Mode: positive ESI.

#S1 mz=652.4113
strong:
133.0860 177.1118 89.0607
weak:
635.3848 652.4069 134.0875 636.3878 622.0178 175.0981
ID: Level 3: C28H58O15 | [M+NH4]+ | HO-PEG14-OH or isomer | OCCOCCOCCOCCOCCOCCOCCOCCOCCOCCOCCOCCOCCOCCO. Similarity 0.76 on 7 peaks. tR 3.5 min.
Peak assignments: m/z 89.0607 C4H9O2+; m/z 133.0860 C6H13O3+; m/z 177.1118 C8H17O4+; m/z 635.3848 C28H59O15+ loss of NH3; m/z 652.4069 C28H62NO15+ precursor

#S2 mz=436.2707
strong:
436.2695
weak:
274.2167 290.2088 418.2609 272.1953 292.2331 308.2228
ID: The ion is C24H38NO6+. tR 4.3 min.
Peak assignments: m/z 274.2167 C18H28NO+ loss of C6H10O5; m/z 308.2228 C18H30NO3+ loss of C6H8O3; m/z 418.2609 C24H36NO5+ loss of H2O; m/z 436.2695 C24H38NO6+ precursor

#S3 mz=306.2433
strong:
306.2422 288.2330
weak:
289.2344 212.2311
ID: The ion is C19H32NO2+. tR 6.8 min.
Peak assignments: m/z 288.2330 C19H30NO+ loss of H2O; m/z 306.2422 C19H32NO2+ precursor

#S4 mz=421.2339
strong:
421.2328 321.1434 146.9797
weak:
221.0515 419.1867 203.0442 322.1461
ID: C18H39NaO7P+; most likely C18H39O7P as [M+Na]+. No structure assigned. tR 6.8 min.
Peak assignments: m/z 203.0442 C6H13NaO4P+; m/z 321.1434 C12H27NaO6P+ loss of C6H12O; m/z 421.2328 C18H39NaO7P+ precursor
Structure candidates for C18H39O7P [M+Na]+, most likely first: Tri(butoxyethyl)phosphate, CCCCOCCOP(=O)(OCCOCCCC)OCCOCCCC: 0.17; none of these: 0.83

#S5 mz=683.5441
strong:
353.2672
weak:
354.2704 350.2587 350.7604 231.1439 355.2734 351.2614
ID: The ion is C38H76NaO8+. tR 8.0 min.

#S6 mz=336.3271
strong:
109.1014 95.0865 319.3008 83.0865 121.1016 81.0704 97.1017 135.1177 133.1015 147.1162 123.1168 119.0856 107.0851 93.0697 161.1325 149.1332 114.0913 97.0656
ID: C22H42NO+; most likely C22H41NO as [M+H]+. No structure assigned. tR 8.8 min.
Peak assignments: m/z 81.0704 C6H9+; m/z 83.0865 C6H11+; m/z 93.0697 C7H9+; m/z 95.0865 C7H11+; m/z 97.0656 C6H9O+; m/z 97.1017 C7H13+; m/z 107.0851 C8H11+; m/z 109.1014 C8H13+; m/z 114.0913 C6H12NO+; m/z 119.0856 C9H11+; m/z 121.1016 C9H13+; m/z 123.1168 C9H15+; m/z 133.1015 C10H13+; m/z 135.1177 C10H15+; m/z 147.1162 C11H15+ loss of C11H27NO; m/z 149.1332 C11H17+ loss of C11H25NO; m/z 161.1325 C12H17+ loss of C10H25NO; m/z 319.3008 C22H39O+ loss of NH3

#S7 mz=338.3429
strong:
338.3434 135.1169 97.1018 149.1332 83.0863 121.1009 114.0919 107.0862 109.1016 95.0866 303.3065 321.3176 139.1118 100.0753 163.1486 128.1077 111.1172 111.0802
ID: C22H43NO, seen as [M+H]+: FA 22:1 amide. tR 9.2 min.
Peak assignments: m/z 83.0863 C6H11+; m/z 97.1018 C7H13+; m/z 100.0753 C5H10NO+; m/z 107.0862 C8H11+; m/z 109.1016 C8H13+; m/z 111.0802 C7H11O+; m/z 111.1172 C8H15+; m/z 114.0919 C6H12NO+; m/z 121.1009 C9H13+; m/z 128.1077 C7H14NO+; m/z 135.1169 C10H15+; m/z 139.1118 C9H15O+ loss of C13H29N; m/z 149.1332 C11H17+ loss of C11H27NO; m/z 163.1486 C12H19+ loss of C10H25NO; m/z 338.3434 C22H44NO+ precursor

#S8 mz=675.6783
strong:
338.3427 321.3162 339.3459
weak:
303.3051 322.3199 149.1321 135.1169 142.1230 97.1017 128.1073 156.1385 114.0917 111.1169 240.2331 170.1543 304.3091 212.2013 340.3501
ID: The ion is C44H87N2O2+. tR 9.2 min.
Peak assignments: m/z 135.1169 C10H15+; m/z 149.1321 C11H17+; m/z 303.3051 C22H39+; m/z 321.3162 C22H41O+; m/z 338.3427 C22H44NO+

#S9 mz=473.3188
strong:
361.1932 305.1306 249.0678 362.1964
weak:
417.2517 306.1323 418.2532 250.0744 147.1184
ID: C29H46O3P+; most likely C29H45O3P as [M+H]+. No structure assigned. tR 9.3 min.
Peak assignments: m/z 305.1306 C17H22O3P+ loss of C12H24; m/z 361.1932 C21H30O3P+ loss of C8H16; m/z 417.2517 C25H38O3P+ loss of C4H8
Structure candidates for C29H45O3P [M+H]+, most likely first: CC(C)(C)c1ccc(OP(C)(=O)Oc2ccc(C(C)(C)C)cc2C(C)(C)C)c(C(C)(C)C)c1: 0.25; bis(2,4-ditert-butylphenyl) methyl phosphite, COP(Oc1ccc(C(C)(C)C)cc1C(C)(C)C)Oc1ccc(C(C)(C)C)cc1C(C)(C)C: 0.14; Cc1cc(C(C)(C)C)c(OP(O)Oc2ccc(C(C)(C)C)cc2C(C)(C)C)c(C(C)(C)C)c1: 0.11; none of these: 0.50

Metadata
Mass spectrometer: impact
Study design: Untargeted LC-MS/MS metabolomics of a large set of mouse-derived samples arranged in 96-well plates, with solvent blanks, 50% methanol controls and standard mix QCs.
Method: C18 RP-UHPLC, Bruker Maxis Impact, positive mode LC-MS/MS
Run type: blank
